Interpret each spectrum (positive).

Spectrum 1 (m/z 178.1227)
84.960|3
88.022|2
91.054|12 = C7H7+
105.034|5 = C7H5O+
119.049|44 = C8H7O+
120.052|5
128.951|5
135.945|1
137.964|1
141.959|1
146.961|4
147.044|2
154.941|1
155.975|6
161.060|1
172.952|3
178.123|100 = precursor
What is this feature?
Composition C11H16NO+; not identified further. Confidence 1.00. Eluted at 3.2 min.

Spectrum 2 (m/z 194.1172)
84.960|11
87.044|3 = C4H7O2+
89.060|34
95.049|4 = C6H7O+
95.086|2
107.049|7 = C7H7O+
107.085|2 = C8H11+
107.960|9
109.959|8
111.969|9
112.967|4
113.963|2
119.086|2
125.059|2
125.964|2
129.979|5
130.017|6
133.086|7
135.044|50 = C8H7O2+
135.080|5 = C9H11O+
136.048|2
137.096|2
141.959|4
141.970|5
142.978|5
148.977|2
149.060|5 = C9H9O2+
149.096|4 = C10H13O+
152.946|2
155.974|2
159.969|6
163.039|3
167.070|4
170.958|5
170.973|9
194.117|100 = precursor
Which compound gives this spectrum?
Composition C11H16NO2+; not identified further. Confidence 0.99. Eluted at 3.4 min.

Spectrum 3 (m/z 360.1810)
105.034|48 = C7H5O+
149.060|3
163.075|100 = C10H11O2+
164.079|9
188.918|3
206.929|14
224.941|10
232.929|7
250.940|3
336.887|3
Annotation?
Composition C20H26NO5+; not identified further. This ion alone may not settle the call. Confidence 0.93. Eluted at 3.3 min.

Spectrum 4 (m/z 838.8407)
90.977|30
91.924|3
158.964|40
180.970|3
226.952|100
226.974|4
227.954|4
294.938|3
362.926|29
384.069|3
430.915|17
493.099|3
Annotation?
Unknown. Eluted at 2.8 min.

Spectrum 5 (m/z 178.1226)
84.960|1
88.021|2
91.054|12 = C7H7+
105.034|5 = C7H5O+
119.049|43 = C8H7O+
120.052|5
128.951|2
136.087|2
137.964|1
146.961|2
147.044|2
149.023|1
155.975|9
161.060|1
172.952|2
178.123|100 = precursor
Best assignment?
Composition C11H16NO+; not identified further. Confidence 1.00. Eluted at 3.1 min.

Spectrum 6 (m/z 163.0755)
95.049|3
105.034|100 = C7H5O+
106.037|7
113.964|3
122.072|3
132.991|2
163.076|28 = precursor
Best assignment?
Composition C10H11O2+; not identified further. Possibly formed in the source. Confidence 1.00. Eluted at 2.9 min.

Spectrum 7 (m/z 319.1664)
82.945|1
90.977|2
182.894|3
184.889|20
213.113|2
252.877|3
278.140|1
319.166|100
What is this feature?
Unknown. Eluted at 2.8 min.

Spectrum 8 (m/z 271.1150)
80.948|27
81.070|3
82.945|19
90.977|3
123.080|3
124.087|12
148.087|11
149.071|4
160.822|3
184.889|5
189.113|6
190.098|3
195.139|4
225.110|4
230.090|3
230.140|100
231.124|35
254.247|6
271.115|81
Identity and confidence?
No confident match or formula. Eluted at 2.9 min.

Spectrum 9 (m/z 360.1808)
105.034|38 = C7H5O+
106.037|3
149.060|5 = C9H9O2+
163.075|100 = C10H11O2+
164.079|14
206.929|11
224.939|11
232.928|5
336.885|3
Which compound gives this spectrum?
Composition C20H26NO5+; not identified further. This ion alone may not settle the call. Confidence 0.97. Eluted at 3.4 min.

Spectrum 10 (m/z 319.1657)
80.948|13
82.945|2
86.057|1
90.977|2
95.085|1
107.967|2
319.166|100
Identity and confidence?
Unknown. Eluted at 2.9 min.

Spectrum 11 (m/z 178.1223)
88.022|1
91.054|11 = C7H7+
97.076|1
105.033|3 = C7H5O+
119.049|44 = C8H7O+
120.052|4
121.076|1
135.092|1
135.926|1
136.087|3
137.082|1
137.107|2
138.102|1
153.937|2
155.975|2
161.107|1
162.103|1
178.122|100 = precursor
What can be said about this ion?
Composition C11H16NO+; not identified further. Confidence 0.96. Eluted at 2.8 min.

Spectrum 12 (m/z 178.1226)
88.022|2
91.054|12 = C7H7+
92.058|1
105.034|5 = C7H5O+
119.049|41 = C8H7O+
120.052|5
128.951|3
136.087|2
146.961|1
147.044|2
149.023|1
153.937|2
155.975|7
161.060|1
178.123|100 = precursor
Best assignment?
Composition C11H16NO+; not identified further. Confidence 1.00. Eluted at 3.0 min.

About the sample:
Instrument: Q Exactive
Sample: method: C18 reverse phase, positive ESI, Q Exactive; run type: blank
MassIVE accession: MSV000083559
